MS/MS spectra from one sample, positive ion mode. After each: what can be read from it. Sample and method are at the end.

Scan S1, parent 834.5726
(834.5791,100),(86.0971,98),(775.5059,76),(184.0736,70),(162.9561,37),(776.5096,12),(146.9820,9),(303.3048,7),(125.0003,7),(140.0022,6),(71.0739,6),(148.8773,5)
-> Unassigned. tR 10.4 min.

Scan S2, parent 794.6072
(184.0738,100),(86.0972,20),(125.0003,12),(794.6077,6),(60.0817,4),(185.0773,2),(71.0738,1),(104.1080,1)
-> ether phosphatidylcholine; PC O-38:5; C46H84NO7P; [M+H]+. Sum composition; the individual chains are not resolved. tR 10.1 min.
Assigned peaks: 794.6077 = C46H85NO7P+ (precursor); 184.0738 = C5H15NO4P+; 125.0003 = C2H6O4P+; 86.0972 = C5H12N+

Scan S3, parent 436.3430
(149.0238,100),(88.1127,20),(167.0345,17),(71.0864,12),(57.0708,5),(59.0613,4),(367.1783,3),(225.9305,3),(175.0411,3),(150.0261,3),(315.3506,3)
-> Ion formula C26H46NO4+; adduct and structure open. tR 10.0 min.
Assigned peaks: 167.0345 = C8H7O4+; 149.0238 = C8H5O3+; 71.0864 = C5H11+; 57.0708 = C4H9+

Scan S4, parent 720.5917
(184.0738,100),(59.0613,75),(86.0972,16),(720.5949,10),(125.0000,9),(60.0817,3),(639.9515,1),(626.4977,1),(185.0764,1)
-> Level 3: PC O-32:0 | C40H82NO7P | [M+H]+. Sum composition; the individual chains are not resolved. tR 10.3 min.
Assigned peaks: 720.5949 = C40H83NO7P+ (precursor); 184.0738 = C5H15NO4P+; 125.0000 = C2H6O4P+; 86.0972 = C5H12N+

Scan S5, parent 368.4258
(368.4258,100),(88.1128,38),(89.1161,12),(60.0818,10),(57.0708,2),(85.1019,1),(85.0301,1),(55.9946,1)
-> Ion formula C25H54N+; adduct and structure open. tR 10.4 min.
Chance of each structure for C25H54N [M]+: 0.14 docosyl(trimethyl)azanium, CCCCCCCCCCCCCCCCCCCCCC[N+](C)(C)C; 0.05 diethyl-icosyl-methylazanium, CCCCCCCCCCCCCCCCCCCC[N+](C)(CC)CC; 0.81 not listed
Assigned peaks: 368.4258 = C25H54N+ (precursor); 88.1128 = C5H14N+; 60.0818 = C3H10N+; 57.0708 = C4H9+

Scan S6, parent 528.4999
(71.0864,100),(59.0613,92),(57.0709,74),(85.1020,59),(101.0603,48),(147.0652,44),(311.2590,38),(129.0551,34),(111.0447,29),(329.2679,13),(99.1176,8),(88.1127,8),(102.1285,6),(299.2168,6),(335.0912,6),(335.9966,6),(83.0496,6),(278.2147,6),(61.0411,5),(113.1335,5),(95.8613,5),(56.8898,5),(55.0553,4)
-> Likely formula C32H62O4 ([M+NH4]+, ion C32H66NO4+). tR 10.0 min.
Chance of each structure for C32H62O4 [M+NH4]+: 0.16 bis(11-methyldodecyl) hexanedioate, CC(C)CCCCCCCCCCOC(=O)CCCCC(=O)OCCCCCCCCCCC(C)C; 0.12 ditridecyl hexanedioate, CCCCCCCCCCCCCOC(=O)CCCCC(=O)OCCCCCCCCCCCCC; 0.72 not listed
Assigned peaks: 147.0652 = C6H11O4+; 129.0551 = C6H9O3+; 113.1335 = C8H17+; 111.0447 = C6H7O2+; 101.0603 = C5H9O2+; 99.1176 = C7H15+; 85.1020 = C6H13+; 83.0496 = C5H7O+; 71.0864 = C5H11+; 57.0709 = C4H9+; 55.0553 = C4H7+

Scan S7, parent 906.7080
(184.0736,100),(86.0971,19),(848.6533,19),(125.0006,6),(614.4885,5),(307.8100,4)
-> No annotation. tR 10.6 min.

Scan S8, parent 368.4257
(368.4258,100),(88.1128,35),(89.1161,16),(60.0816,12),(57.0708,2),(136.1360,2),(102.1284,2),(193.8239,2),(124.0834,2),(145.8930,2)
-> Ion formula C25H54N+; adduct and structure open. Likely class: Organonitrogen compounds. tR 10.0 min.
Chance of each structure for C25H54N [M]+: 0.14 docosyl(trimethyl)azanium, CCCCCCCCCCCCCCCCCCCCCC[N+](C)(C)C; 0.05 diethyl-icosyl-methylazanium, CCCCCCCCCCCCCCCCCCCC[N+](C)(CC)CC; 0.81 not listed
Assigned peaks: 368.4258 = C25H54N+ (precursor); 102.1284 = C6H16N+; 88.1128 = C5H14N+; 60.0816 = C3H10N+; 57.0708 = C4H9+

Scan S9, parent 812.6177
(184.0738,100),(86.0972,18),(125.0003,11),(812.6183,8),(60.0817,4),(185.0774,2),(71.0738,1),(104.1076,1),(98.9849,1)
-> [M+H]+ of PC 38:3, C46H86NO8P (rule-based lipid annotation). tR 10.1 min.
Assigned peaks: 812.6183 = C46H87NO8P+ (precursor); 184.0738 = C5H15NO4P+; 125.0003 = C2H6O4P+; 86.0972 = C5H12N+

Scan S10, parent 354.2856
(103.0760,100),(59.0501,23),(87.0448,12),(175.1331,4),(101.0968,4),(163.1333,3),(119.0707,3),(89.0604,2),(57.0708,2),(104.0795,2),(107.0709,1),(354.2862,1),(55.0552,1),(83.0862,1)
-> Likely formula C17H36O6 ([M+NH4]+, ion C17H40NO6+). Likely class: Organooxygen compounds. tR 10.0 min.
Chance of each structure for C17H36O6 [M+NH4]+: 0.42 CCCCOCCOCCOCOCCOCCOCCCC; 0.58 not listed
Assigned peaks: 354.2862 = C17H40NO6+ (precursor); 175.1331 = C9H19O3+; 103.0760 = C5H11O2+; 87.0448 = C4H7O2+; 59.0501 = C3H7O+

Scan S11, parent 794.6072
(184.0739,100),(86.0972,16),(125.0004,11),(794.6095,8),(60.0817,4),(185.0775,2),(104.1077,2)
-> [M+H]+ of PC O-38:5, C46H84NO7P (rule-based lipid annotation). tR 10.3 min.
Assigned peaks: 794.6095 = C46H85NO7P+ (precursor); 184.0739 = C5H15NO4P+; 125.0004 = C2H6O4P+; 86.0972 = C5H12N+; 60.0817 = C3H10N+

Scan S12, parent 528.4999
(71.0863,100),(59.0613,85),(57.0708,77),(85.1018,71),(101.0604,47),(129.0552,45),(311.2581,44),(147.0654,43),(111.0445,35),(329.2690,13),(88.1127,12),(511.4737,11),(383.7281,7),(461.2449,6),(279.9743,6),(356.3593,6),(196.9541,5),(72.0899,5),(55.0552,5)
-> Likely formula C32H62O4 ([M+NH4]+, ion C32H66NO4+). tR 10.2 min.
Chance of each structure for C32H62O4 [M+NH4]+: 0.16 bis(11-methyldodecyl) hexanedioate, CC(C)CCCCCCCCCCOC(=O)CCCCC(=O)OCCCCCCCCCCC(C)C; 0.12 ditridecyl hexanedioate, CCCCCCCCCCCCCOC(=O)CCCCC(=O)OCCCCCCCCCCCCC; 0.72 not listed
Assigned peaks: 511.4737 = C32H63O4+ (loss of NH3); 329.2690 = C19H37O4+; 147.0654 = C6H11O4+; 129.0552 = C6H9O3+; 111.0445 = C6H7O2+; 101.0604 = C5H9O2+; 85.1018 = C6H13+; 71.0863 = C5H11+; 57.0708 = C4H9+; 55.0552 = C4H7+

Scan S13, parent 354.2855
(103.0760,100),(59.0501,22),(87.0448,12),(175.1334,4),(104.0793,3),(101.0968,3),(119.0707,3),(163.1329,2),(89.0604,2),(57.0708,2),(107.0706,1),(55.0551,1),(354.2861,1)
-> Likely formula C17H36O6 ([M+NH4]+, ion C17H40NO6+). tR 10.6 min.
Chance of each structure for C17H36O6 [M+NH4]+: 0.42 CCCCOCCOCCOCOCCOCCOCCCC; 0.58 not listed
Assigned peaks: 354.2861 = C17H40NO6+ (precursor); 175.1334 = C9H19O3+; 103.0760 = C5H11O2+; 87.0448 = C4H7O2+; 59.0501 = C3H7O+

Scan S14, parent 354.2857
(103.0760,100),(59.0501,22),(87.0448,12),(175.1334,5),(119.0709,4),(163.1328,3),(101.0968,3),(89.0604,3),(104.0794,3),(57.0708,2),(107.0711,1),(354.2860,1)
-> Likely formula C17H36O6 ([M+NH4]+, ion C17H40NO6+). tR 10.3 min.
Chance of each structure for C17H36O6 [M+NH4]+: 0.42 CCCCOCCOCCOCOCCOCCOCCCC; 0.58 not listed
Assigned peaks: 354.2860 = C17H40NO6+ (precursor); 175.1334 = C9H19O3+; 103.0760 = C5H11O2+; 87.0448 = C4H7O2+; 59.0501 = C3H7O+

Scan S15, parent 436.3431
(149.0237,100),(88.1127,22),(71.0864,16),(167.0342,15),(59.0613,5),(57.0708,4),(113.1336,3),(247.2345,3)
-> Ion formula C26H46NO4+; adduct and structure open. tR 10.3 min.
Assigned peaks: 167.0342 = C8H7O4+; 149.0237 = C8H5O3+; 71.0864 = C5H11+

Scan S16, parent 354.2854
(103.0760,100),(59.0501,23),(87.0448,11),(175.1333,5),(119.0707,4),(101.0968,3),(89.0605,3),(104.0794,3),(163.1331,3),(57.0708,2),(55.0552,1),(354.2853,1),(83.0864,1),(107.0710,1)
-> Likely formula C17H36O6 ([M+NH4]+, ion C17H40NO6+). tR 10.2 min.
Chance of each structure for C17H36O6 [M+NH4]+: 0.42 CCCCOCCOCCOCOCCOCCOCCCC; 0.58 not listed
Assigned peaks: 354.2853 = C17H40NO6+ (precursor); 175.1333 = C9H19O3+; 103.0760 = C5H11O2+; 87.0448 = C4H7O2+; 59.0501 = C3H7O+

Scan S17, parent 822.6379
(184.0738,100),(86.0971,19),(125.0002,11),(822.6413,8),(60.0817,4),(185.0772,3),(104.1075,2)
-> Level 3: PC O-40:5 | C48H88NO7P | [M+H]+. tR 10.4 min.
Assigned peaks: 822.6413 = C48H89NO7P+ (precursor); 184.0738 = C5H15NO4P+; 125.0002 = C2H6O4P+; 86.0971 = C5H12N+; 60.0817 = C3H10N+

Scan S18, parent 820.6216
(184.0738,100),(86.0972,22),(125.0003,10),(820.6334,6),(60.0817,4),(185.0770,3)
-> Level 3: PC O-40:6 | C48H86NO7P | [M+H]+. Sum composition; the individual chains are not resolved. tR 10.2 min.
Assigned peaks: 820.6334 = C48H87NO7P+ (precursor); 184.0738 = C5H15NO4P+; 125.0003 = C2H6O4P+; 86.0972 = C5H12N+; 60.0817 = C3H10N+

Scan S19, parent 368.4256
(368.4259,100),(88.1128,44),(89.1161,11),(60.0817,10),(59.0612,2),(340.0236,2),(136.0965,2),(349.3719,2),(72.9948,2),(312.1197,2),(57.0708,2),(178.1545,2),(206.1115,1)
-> Ion formula C25H54N+; adduct and structure open. Likely class: Organonitrogen compounds. tR 10.2 min.
Chance of each structure for C25H54N [M]+: 0.14 docosyl(trimethyl)azanium, CCCCCCCCCCCCCCCCCCCCCC[N+](C)(C)C; 0.05 diethyl-icosyl-methylazanium, CCCCCCCCCCCCCCCCCCCC[N+](C)(CC)CC; 0.81 not listed
Assigned peaks: 368.4259 = C25H54N+ (precursor); 88.1128 = C5H14N+; 60.0817 = C3H10N+

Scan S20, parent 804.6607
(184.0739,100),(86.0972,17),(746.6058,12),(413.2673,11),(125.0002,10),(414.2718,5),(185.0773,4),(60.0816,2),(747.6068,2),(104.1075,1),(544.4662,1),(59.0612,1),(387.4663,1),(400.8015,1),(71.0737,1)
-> Not annotated. tR 10.3 min.

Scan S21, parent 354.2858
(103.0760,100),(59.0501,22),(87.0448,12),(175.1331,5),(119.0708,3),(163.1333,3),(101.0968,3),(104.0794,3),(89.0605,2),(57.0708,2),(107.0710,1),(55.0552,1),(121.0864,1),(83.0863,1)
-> Likely formula C17H36O6 ([M+NH4]+, ion C17H40NO6+). tR 10.5 min.
Chance of each structure for C17H36O6 [M+NH4]+: 0.42 CCCCOCCOCCOCOCCOCCOCCCC; 0.58 not listed
Assigned peaks: 175.1331 = C9H19O3+; 103.0760 = C5H11O2+; 87.0448 = C4H7O2+; 59.0501 = C3H7O+

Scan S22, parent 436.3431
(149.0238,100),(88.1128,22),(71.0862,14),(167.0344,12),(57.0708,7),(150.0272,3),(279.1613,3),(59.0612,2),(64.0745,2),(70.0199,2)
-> Ion formula C26H46NO4+; adduct and structure open. Likely class: Benzene and substituted derivatives. tR 10.5 min.
Assigned peaks: 167.0344 = C8H7O4+; 149.0238 = C8H5O3+; 71.0862 = C5H11+; 57.0708 = C4H9+

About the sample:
Organism: Homo sapiens
This injection: extract: chloroform/methanol (2:1); method: positive mode (ESI+); material: plasma
Study: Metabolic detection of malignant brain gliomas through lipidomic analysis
